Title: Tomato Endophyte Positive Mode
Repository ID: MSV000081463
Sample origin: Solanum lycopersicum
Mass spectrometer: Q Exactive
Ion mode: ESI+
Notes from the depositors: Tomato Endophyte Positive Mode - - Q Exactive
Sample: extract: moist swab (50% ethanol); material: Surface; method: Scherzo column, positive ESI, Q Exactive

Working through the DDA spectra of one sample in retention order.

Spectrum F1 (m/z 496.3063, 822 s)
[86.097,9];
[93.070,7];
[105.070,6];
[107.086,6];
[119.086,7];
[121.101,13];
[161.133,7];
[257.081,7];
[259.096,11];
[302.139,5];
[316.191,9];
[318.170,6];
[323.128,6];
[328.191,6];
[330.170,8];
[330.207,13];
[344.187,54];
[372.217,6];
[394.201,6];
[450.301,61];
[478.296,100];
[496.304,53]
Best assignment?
The ion is C30H42NO5+.
Peak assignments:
m/z 86.097 C5H12N+
m/z 93.070 C7H9+
m/z 105.070 C8H9+
m/z 107.086 C8H11+
m/z 119.086 C9H11+
m/z 121.101 C9H13+
m/z 161.133 C12H17+
m/z 257.081 C15H13O4+
m/z 259.096 C15H15O4+
m/z 302.139 C17H20NO4+ (C13H22O lost)
m/z 316.191 C19H26NO3+ (C11H16O2 lost)
m/z 318.170 C18H24NO4+ (C12H18O lost)
m/z 323.128 C20H19O4+ (C10H23NO lost)
m/z 328.191 C20H26NO3+ (C10H16O2 lost)
m/z 330.170 C19H24NO4+ (C11H18O lost)
m/z 330.207 C20H28NO3+ (C10H14O2 lost)
m/z 344.187 C20H26NO4+ (C10H16O lost)
m/z 372.217 C22H30NO4+ (C8H12O lost)
m/z 394.201 C24H28NO4+ (C6H14O lost)
m/z 450.301 C29H40NO3+ (CH2O2 lost)
m/z 478.296 C30H40NO4+ (H2O lost)
m/z 496.304 C30H42NO5+ precursor

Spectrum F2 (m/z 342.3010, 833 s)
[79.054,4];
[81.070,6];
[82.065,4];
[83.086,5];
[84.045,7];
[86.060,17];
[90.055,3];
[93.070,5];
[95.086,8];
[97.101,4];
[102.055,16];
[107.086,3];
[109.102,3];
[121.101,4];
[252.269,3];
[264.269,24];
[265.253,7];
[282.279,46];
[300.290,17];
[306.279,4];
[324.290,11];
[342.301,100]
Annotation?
The ion is C20H40NO3+.
Peak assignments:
m/z 79.054 C6H7+
m/z 81.070 C6H9+
m/z 82.065 C5H8N+
m/z 83.086 C6H11+
m/z 84.045 C4H6NO+
m/z 86.060 C4H8NO+
m/z 90.055 C3H8NO2+
m/z 93.070 C7H9+
m/z 95.086 C7H11+
m/z 97.101 C7H13+
m/z 102.055 C4H8NO2+
m/z 107.086 C8H11+
m/z 109.102 C8H13+
m/z 121.101 C9H13+
m/z 252.269 C17H34N+ (C3H6O3 lost)
m/z 264.269 C18H34N+ (C2H6O3 lost)
m/z 265.253 C18H33O+ (C2H7NO2 lost)
m/z 282.279 C18H36NO+ (C2H4O2 lost)
m/z 300.290 C18H38NO2+ (C2H2O lost)
m/z 306.279 C20H36NO+ (2 H2O lost)
m/z 324.290 C20H38NO2+ (H2O lost)
m/z 342.301 C20H40NO3+ precursor

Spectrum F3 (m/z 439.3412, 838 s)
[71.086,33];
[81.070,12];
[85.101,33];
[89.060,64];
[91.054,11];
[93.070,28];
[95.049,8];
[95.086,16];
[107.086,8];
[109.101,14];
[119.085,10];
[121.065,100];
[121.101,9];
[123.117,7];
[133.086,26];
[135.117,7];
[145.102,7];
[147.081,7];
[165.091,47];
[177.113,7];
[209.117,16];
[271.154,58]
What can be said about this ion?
Ion C26H47O5+, likely [M+H]+ of C26H46O5; structure open.
Peak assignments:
m/z 71.086 C5H11+
m/z 81.070 C6H9+
m/z 85.101 C6H13+
m/z 91.054 C7H7+
m/z 93.070 C7H9+
m/z 95.049 C6H7O+
m/z 95.086 C7H11+
m/z 107.086 C8H11+
m/z 109.101 C8H13+
m/z 119.085 C9H11+
m/z 121.065 C8H9O+
m/z 121.101 C9H13+
m/z 123.117 C9H15+
m/z 135.117 C10H15+
m/z 145.102 C11H13+
m/z 147.081 C10H11O+
m/z 165.091 C10H13O2+
m/z 209.117 C12H17O3+
m/z 271.154 C14H23O5+ (C12H24 lost)

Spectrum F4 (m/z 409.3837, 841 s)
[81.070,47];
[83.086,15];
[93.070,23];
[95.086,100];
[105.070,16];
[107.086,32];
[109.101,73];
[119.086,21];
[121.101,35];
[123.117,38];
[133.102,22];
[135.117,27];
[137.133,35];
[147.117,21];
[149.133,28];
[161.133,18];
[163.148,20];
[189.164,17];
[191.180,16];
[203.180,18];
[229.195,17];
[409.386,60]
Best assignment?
The ion is C30H49+.
Peak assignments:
m/z 81.070 C6H9+
m/z 83.086 C6H11+
m/z 93.070 C7H9+
m/z 95.086 C7H11+
m/z 105.070 C8H9+
m/z 107.086 C8H11+
m/z 109.101 C8H13+
m/z 119.086 C9H11+
m/z 121.101 C9H13+
m/z 123.117 C9H15+
m/z 133.102 C10H13+
m/z 135.117 C10H15+
m/z 137.133 C10H17+
m/z 147.117 C11H15+
m/z 149.133 C11H17+
m/z 161.133 C12H17+
m/z 163.148 C12H19+
m/z 189.164 C14H21+
m/z 191.180 C14H23+
m/z 203.180 C15H23+
m/z 229.195 C17H25+ (C13H24 lost)
m/z 409.386 C30H49+ precursor

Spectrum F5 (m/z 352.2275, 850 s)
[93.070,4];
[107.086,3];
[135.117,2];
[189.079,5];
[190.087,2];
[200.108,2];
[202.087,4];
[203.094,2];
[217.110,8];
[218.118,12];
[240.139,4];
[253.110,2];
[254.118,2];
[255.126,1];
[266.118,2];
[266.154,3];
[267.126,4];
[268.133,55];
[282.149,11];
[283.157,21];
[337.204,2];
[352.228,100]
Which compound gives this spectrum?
Ion C23H30NO2+, likely [M+H]+ of C23H29NO2; structure open.
Peak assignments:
m/z 93.070 C7H9+
m/z 107.086 C8H11+
m/z 202.087 C12H12NO2+ (C11H18 lost)
m/z 217.110 C13H15NO2+•
m/z 218.118 C13H16NO2+ (C10H14 lost)
m/z 240.139 C16H18NO+ (C7H12O lost)
m/z 266.118 C17H16NO2+ (C6H14 lost)
m/z 266.154 C18H20NO+ (C5H10O lost)
m/z 268.133 C17H18NO2+ (C6H12 lost)
m/z 282.149 C18H20NO2+ (C5H10 lost)
m/z 283.157 C18H21NO2+•
m/z 352.228 C23H30NO2+ precursor

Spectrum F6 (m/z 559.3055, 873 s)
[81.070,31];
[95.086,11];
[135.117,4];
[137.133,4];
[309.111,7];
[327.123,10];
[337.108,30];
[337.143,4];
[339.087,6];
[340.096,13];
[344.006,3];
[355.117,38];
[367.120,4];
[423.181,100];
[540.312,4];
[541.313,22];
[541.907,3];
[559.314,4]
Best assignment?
The ion is C35H43O6+.
Peak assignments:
m/z 81.070 C6H9+
m/z 95.086 C7H11+
m/z 135.117 C10H15+
m/z 309.111 C19H17O4+
m/z 327.123 C19H19O5+
m/z 337.108 C20H17O5+
m/z 339.087 C19H15O6+
m/z 340.096 C19H16O6+•
m/z 355.117 C20H19O6+
m/z 423.181 C25H27O6+ (C10H16 lost)

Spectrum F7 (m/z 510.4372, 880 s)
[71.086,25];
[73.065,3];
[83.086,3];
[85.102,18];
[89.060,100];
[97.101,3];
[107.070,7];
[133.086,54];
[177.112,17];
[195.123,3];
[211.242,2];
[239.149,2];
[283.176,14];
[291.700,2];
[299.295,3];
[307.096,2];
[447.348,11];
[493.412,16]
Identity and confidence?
Ion C27H60NO7+, likely [M+NH4]+ of C27H56O7; structure open.
Peak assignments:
m/z 71.086 C5H11+
m/z 85.102 C6H13+
m/z 107.070 C4H11O3+
m/z 283.176 C12H27O7+
m/z 493.412 C27H57O7+ (NH3 lost)
Candidates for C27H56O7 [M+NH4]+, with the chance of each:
CCCCCCCCCCCCCCCOCCOCCOCCOCCOCCOCCO 0.50
other 0.50
